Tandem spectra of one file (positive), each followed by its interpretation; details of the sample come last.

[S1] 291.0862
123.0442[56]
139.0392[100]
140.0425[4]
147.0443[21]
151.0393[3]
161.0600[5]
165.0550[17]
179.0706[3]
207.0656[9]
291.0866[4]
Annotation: Neutral formula C15H14O6 ([M+H]+); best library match epicatechin, SMILES Oc1cc(O)c2c(c1)OC(c1ccc(O)c(O)c1)C(O)C2. Alternative with the same formula: 3`,4,4`,5,7-Pentahydroxyflavan (Oc1cc(O)c2c(c1)OC(c1ccc(O)c(O)c1)CC2O). Compound class: Flavonoids. Observed at 1.6 min.
Fragment ions: 123.0442 C7H7O2+; 139.0392 C7H7O3+; 147.0443 C9H7O2+; 151.0393 C8H7O3+; 161.0600 C10H9O2+; 165.0550 C9H9O3+; 179.0706 C10H11O3+; 207.0656 C11H11O4+ (C4H4O2 lost); 291.0866 precursor

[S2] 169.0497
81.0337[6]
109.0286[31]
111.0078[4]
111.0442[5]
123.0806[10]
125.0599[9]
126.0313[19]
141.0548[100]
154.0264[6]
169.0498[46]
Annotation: Likely formula C8H8O4 ([M+H]+, ion C8H9O4+). Confidence 0.83. Observed at 1.4 min.
Chance of each structure for C8H8O4 [M+H]+: 2,6-Dimethoxyquinone, COC1=CC(=O)C=C(OC)C1=O (30%); 2,5-Dimethoxy-1,4-benzoquinone, COC1=CC(=O)C(OC)=CC1=O (17%); 4,5-dimethoxycyclohexa-3,5-diene-1,2-dione, COC1=CC(=O)C(=O)C=C1OC (9%); 3,5-dimethoxycyclohexa-3,5-diene-1,2-dione, COC1=CC(=O)C(=O)C(OC)=C1 (5%); something else (39%)
Fragment ions: 81.0337 C5H5O+ (C3H4O3 lost); 109.0286 C6H5O2+ (C2H4O2 lost); 111.0078 C5H3O3+ (C3H6O lost); 111.0442 C6H7O2+ (C2H2O2 lost); 125.0599 C7H9O2+ (CO2 lost); 126.0313 C6H6O3+•; 141.0548 C7H9O3+ (CO lost); 169.0498 precursor

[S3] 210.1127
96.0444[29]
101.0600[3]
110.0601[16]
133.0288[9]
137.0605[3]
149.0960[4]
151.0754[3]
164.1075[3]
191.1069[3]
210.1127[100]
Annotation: Ion formula C11H16NO3+; adduct and structure open. Confidence 0.98. Observed at 1.3 min.
Fragment ions: 96.0444 C5H6NO+; 101.0600 C5H9O2+; 110.0601 C6H8NO+; 133.0288 C8H5O2+ (C3H11NO lost); 137.0605 C8H9O2+ (C3H7NO lost); 149.0960 C10H13O+ (CH3NO2 lost); 151.0754 C9H11O2+ (C2H5NO lost); 164.1075 C10H14NO+ (CH2O2 lost); 210.1127 precursor

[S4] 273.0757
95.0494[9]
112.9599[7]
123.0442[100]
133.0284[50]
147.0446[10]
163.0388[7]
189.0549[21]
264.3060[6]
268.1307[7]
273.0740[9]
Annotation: Likely formula C15H12O5 ([M+H]+, ion C15H13O5+). Confidence 0.85. Observed at 1.3 min.
Fragment ions: 95.0494 C6H7O+; 123.0442 C7H7O2+; 133.0284 C8H5O2+; 147.0446 C9H7O2+; 163.0388 C9H7O3+; 189.0549 C11H9O3+ (C4H4O2 lost); 273.0740 precursor

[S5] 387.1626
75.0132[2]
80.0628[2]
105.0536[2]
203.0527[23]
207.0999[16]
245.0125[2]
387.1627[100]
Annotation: Ion formula C16H28NaO9+; adduct and structure open. Confidence 0.91. Observed at 1.2 min.
Fragment ions: 203.0527 C6H12NaO6+; 207.0999 C10H16NaO3+; 387.1627 precursor

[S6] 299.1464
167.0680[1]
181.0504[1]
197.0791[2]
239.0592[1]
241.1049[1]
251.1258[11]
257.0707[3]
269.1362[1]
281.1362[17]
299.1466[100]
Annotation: Likely formula C13H24O6 ([M+Na]+, ion C13H24NaO6+). Confidence 0.92. Observed at 1.5 min.
Fragment ions: 167.0680 C7H12NaO3+; 197.0791 C8H14NaO4+; 241.1049 C10H18NaO5+ (C3H6O lost); 251.1258 C12H20NaO4+ (CH4O2 lost); 269.1362 C12H22NaO5+ (CH2O lost); 281.1362 C13H22NaO5+ (H2O lost); 299.1466 precursor

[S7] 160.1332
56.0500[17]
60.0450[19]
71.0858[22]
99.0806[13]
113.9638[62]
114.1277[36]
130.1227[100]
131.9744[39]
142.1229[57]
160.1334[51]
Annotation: Ion formula C8H18NO2+; adduct and structure open. Confidence 1.00. Observed at 1.3 min.
Fragment ions: 56.0500 C3H6N+; 60.0450 C2H6NO+; 71.0858 C5H11+ (C3H7NO2 lost); 99.0806 C6H11O+ (C2H7NO lost); 114.1277 C7H16N+ (CH2O2 lost); 130.1227 C7H16NO+ (CH2O lost); 142.1229 C8H16NO+ (H2O lost); 160.1334 precursor

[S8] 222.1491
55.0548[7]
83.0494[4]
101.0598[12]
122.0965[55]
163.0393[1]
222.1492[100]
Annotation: Ion formula C13H20NO2+; adduct and structure open. Confidence 1.00. Observed at 1.1 min.
Chance of each structure for C13H20NO2 [M]+: Cc1cc(C)[n+](CCCCC(=O)O)c(C)c1 (in silico) (14%); something else (86%)
Fragment ions: 55.0548 C4H7+; 83.0494 C5H7O+; 101.0598 C5H9O2+; 122.0965 C8H12N+; 222.1492 precursor

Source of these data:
Species: Homo sapiens
MS platform: Q Exactive
Preparation in this study: Swabs extracted with 100% water, 50% or 90% ethanol, or 50% or 90% methanol; C18 reversed-phase UHPLC, Q Exactive, positive mode LC-MS/MS.
Sample metadata: material: feces; method: C18 RP-UHPLC Q Exactive positive; swab type: S3; extract: 90% ethanol
Study: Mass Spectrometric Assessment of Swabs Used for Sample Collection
